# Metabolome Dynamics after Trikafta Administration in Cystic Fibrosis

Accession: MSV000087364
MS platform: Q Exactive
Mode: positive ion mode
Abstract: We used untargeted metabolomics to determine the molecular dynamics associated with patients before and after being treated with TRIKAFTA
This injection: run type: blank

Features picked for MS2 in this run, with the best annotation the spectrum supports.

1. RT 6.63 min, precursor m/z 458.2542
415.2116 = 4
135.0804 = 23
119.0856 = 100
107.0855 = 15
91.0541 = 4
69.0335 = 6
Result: Ion formula probably C26H36NO6+. This ion alone may not settle the call.
Peak formulas, by exact mass: 69.0335: C4H5O+; 91.0541: C7H7+; 107.0855: C8H11+; 119.0856: C9H11+; 135.0804: C9H11O+; 415.2116: C24H31O6+ (loss of C2H5N)

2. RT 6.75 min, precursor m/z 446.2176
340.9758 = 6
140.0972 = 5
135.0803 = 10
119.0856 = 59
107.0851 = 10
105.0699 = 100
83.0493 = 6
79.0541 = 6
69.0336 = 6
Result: Formula only (level 4): ion C24H32NO7+; adduct uncertain.
Peak formulas, by exact mass: 69.0336: C4H5O+; 79.0541: C6H7+; 83.0493: C5H7O+; 105.0699: C8H9+; 107.0851: C8H11+; 119.0856: C9H11+; 135.0803: C9H11O+

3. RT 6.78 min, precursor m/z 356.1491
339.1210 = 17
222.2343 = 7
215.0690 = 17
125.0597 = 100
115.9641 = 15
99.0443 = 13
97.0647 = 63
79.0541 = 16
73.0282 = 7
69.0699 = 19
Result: The ion is C20H22NO5+. This ion alone may not settle the call.
Peak formulas, by exact mass: 69.0699: C5H9+; 73.0282: C3H5O2+; 79.0541: C6H7+; 97.0647: C6H9O+; 99.0443: C5H7O2+; 125.0597: C7H9O2+

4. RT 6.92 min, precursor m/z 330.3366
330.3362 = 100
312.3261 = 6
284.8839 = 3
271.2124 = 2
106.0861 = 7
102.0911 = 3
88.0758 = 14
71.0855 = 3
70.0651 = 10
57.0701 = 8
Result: The ion is C20H44NO2+.
Peak formulas, by exact mass: 57.0701: C4H9+; 71.0855: C5H11+; 312.3261: C20H42NO+ (loss of H2O); 330.3362: precursor

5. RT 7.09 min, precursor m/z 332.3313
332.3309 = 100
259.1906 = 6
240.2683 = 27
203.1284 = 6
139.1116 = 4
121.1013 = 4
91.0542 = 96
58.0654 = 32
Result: The ion is C23H42N+.
Peak formulas, by exact mass: 58.0654: C3H8N+; 91.0542: C7H7+; 121.1013: C9H13+; 240.2683: C16H34N+ (loss of C7H8); 332.3309: precursor

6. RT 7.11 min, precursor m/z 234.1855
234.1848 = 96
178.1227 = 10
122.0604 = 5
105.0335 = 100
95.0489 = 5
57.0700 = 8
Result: Likely formula C15H23NO ([M+H]+, ion C15H24NO+).
Peak formulas, by exact mass: 57.0700: C4H9+; 95.0489: C6H7O+; 105.0335: C7H5O+; 122.0604: C7H8NO+; 178.1227: C11H16NO+ (loss of C4H8); 234.1848: precursor
Ranked candidates for C15H23NO [M+H]+: N,N-dibutylbenzamide, CCCCN(CCCC)C(=O)c1ccccc1 (51%); not listed (49%)

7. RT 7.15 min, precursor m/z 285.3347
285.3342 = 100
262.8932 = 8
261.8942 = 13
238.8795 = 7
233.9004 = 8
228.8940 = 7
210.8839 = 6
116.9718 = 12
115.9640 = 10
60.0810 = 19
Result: Unassigned.

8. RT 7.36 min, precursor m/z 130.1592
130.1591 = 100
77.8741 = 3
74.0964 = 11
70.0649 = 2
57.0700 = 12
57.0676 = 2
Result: The ion is C8H20N+.
Peak formulas, by exact mass: 57.0700: C4H9+ (loss of C4H11N); 74.0964: C4H12N+ (loss of C4H8); 130.1591: precursor

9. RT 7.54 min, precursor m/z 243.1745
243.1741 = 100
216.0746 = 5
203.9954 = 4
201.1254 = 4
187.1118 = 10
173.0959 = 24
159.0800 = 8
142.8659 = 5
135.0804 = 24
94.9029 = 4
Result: The ion is C17H23O+.
Peak formulas, by exact mass: 135.0804: C9H11O+; 159.0800: C11H11O+ (loss of C6H12); 173.0959: C12H13O+ (loss of C5H10); 187.1118: C13H15O+ (loss of C4H8); 243.1741: precursor

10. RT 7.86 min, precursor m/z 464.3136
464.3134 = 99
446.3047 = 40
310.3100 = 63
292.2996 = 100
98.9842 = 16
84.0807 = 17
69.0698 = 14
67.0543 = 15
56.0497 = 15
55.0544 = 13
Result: Likely formula C23H46NO6P ([M+H]+, ion C23H47NO6P+).
Peak formulas, by exact mass: 55.0544: C4H7+; 56.0497: C3H6N+; 67.0543: C5H7+; 69.0698: C5H9+; 84.0807: C5H10N+; 98.9842: H4O4P+; 292.2996: C20H38N+; 310.3100: C20H40NO+; 464.3134: precursor
Ranked candidates for C23H46NO6P [M+H]+: CCCCCC=CCC=CCCCCCCCCNCCOP(=O)(O)OCC(O)CO (in silico) (13%); not listed (87%)

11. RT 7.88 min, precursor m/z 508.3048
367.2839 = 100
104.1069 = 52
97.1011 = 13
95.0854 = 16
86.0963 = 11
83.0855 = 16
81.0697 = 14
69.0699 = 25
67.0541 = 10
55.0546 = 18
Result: The ion is C24H47NO8P+.
Peak formulas, by exact mass: 55.0546: C4H7+; 67.0541: C5H7+; 69.0699: C5H9+; 81.0697: C6H9+; 83.0855: C6H11+; 86.0963: C5H12N+; 95.0854: C7H11+; 97.1011: C7H13+; 104.1069: C5H14NO+; 367.2839: C22H39O4+
